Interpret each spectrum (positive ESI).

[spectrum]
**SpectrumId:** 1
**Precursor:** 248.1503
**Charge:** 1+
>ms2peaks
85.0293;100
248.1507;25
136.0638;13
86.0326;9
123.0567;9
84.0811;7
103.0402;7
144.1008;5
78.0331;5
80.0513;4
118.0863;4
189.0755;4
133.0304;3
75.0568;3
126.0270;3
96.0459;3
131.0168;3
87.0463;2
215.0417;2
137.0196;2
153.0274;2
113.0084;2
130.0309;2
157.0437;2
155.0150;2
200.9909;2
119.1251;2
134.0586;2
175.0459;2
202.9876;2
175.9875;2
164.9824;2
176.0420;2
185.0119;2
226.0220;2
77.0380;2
The ion is C11H22NO5+. Likely class: Fatty Acyls. It comes off at 0.4 min.
Assigned peaks: 80.0513 C5H6N+; 84.0811 C5H10N+; 85.0293 C4H5O2+; 103.0402 C4H7O3+; 118.0863 C5H12NO2+; 248.1507 C11H22NO5+ (precursor)

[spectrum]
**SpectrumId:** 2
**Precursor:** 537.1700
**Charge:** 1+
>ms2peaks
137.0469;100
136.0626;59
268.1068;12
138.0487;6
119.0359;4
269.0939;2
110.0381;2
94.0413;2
The ion is C20H25N8O10+. It comes off at 0.7 min.
Assigned peaks: 137.0469 C5H5N4O+; 268.1068 C10H14N5O4+
Candidates for C10H12N4O5 [2M+H]+, with the chance of each: Inosine, O=c1nc[nH]c2c1ncn2C1OC(CO)C(O)C1O (30%); something else (70%)

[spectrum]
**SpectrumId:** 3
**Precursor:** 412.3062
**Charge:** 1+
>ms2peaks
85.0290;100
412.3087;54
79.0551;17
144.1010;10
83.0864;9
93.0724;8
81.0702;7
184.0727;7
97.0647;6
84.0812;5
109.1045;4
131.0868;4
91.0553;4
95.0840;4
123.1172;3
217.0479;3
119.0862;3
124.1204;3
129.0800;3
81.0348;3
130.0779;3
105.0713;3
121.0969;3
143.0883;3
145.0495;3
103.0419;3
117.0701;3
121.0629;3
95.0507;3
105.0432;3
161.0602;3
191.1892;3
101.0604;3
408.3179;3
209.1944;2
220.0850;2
The ion is C23H42NO5+. It comes off at 3.1 min.
Assigned peaks: 79.0551 C6H7+; 81.0702 C6H9+; 83.0864 C6H11+; 84.0812 C5H10N+; 85.0290 C4H5O2+; 91.0553 C7H7+; 97.0647 C6H9O+; 131.0868 C10H11+; 412.3087 C23H42NO5+ (precursor)

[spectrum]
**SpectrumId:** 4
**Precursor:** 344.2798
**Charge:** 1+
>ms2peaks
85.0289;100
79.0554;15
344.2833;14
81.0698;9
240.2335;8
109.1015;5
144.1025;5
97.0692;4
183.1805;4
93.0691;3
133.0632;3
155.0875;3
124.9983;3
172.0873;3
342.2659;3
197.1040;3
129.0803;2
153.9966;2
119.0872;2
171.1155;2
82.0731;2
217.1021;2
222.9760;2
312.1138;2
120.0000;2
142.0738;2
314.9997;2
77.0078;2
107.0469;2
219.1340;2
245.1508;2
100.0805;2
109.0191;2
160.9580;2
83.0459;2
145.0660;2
The ion is C19H38NO4+. It comes off at 3.1 min.
Assigned peaks: 79.0554 C6H7+; 81.0698 C6H9+; 85.0289 C4H5O2+; 109.1015 C8H13+; 144.1025 C7H14NO2+; 240.2335 C15H30NO+; 344.2833 C19H38NO4+ (precursor)

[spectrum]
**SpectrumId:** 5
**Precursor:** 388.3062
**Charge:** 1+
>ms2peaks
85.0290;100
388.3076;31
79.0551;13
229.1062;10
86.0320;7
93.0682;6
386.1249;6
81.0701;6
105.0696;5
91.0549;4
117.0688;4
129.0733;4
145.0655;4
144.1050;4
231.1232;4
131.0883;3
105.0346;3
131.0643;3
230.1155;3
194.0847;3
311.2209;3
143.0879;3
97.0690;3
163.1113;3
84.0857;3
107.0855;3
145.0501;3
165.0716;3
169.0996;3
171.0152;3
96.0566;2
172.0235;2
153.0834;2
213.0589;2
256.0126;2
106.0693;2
The ion is C21H42NO5+. It comes off at 3.1 min.
Assigned peaks: 79.0551 C6H7+; 81.0701 C6H9+; 85.0290 C4H5O2+; 91.0549 C7H7+; 105.0696 C8H9+; 145.0655 C10H9O+; 388.3076 C21H42NO5+ (precursor)

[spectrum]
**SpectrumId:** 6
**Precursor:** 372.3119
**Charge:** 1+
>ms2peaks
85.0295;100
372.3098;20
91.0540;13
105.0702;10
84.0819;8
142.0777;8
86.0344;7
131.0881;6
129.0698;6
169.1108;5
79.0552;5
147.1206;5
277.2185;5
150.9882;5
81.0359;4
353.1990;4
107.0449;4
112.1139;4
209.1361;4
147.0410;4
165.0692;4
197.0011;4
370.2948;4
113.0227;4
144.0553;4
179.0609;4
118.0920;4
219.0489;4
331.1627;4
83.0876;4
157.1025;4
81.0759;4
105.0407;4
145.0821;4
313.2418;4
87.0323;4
The ion is C21H42NO4+. Likely class: Fatty Acyls. It comes off at 3.3 min.
Assigned peaks: 79.0552 C6H7+; 84.0819 C5H10N+; 85.0295 C4H5O2+; 91.0540 C7H7+; 105.0702 C8H9+; 112.1139 C7H14N+; 129.0698 C10H9+; 277.2185 C18H29O2+; 372.3098 C21H42NO4+ (precursor)

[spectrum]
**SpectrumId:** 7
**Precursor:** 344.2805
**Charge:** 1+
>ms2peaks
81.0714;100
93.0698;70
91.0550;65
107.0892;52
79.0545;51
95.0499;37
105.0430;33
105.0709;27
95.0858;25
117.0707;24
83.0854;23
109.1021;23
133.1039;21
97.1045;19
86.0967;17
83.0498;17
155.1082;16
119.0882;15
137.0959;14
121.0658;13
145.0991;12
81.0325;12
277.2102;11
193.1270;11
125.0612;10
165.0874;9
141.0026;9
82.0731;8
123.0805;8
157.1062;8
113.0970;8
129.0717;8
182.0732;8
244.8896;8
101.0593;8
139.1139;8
The ion is C19H38NO4+. It comes off at 3.7 min.
Assigned peaks: 79.0545 C6H7+; 81.0714 C6H9+; 83.0498 C5H7O+; 83.0854 C6H11+; 91.0550 C7H7+; 93.0698 C7H9+; 95.0499 C6H7O+; 95.0858 C7H11+; 105.0709 C8H9+; 109.1021 C8H13+; 113.0970 C7H13O+; 117.0707 C9H9+; 121.0658 C8H9O+; 123.0805 C8H11O+; 125.0612 C7H9O2+; 129.0717 C10H9+; 139.1139 C9H15O+; 155.1082 C9H15O2+

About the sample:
Organism: Mus musculus
Instrument: maXis
Preparation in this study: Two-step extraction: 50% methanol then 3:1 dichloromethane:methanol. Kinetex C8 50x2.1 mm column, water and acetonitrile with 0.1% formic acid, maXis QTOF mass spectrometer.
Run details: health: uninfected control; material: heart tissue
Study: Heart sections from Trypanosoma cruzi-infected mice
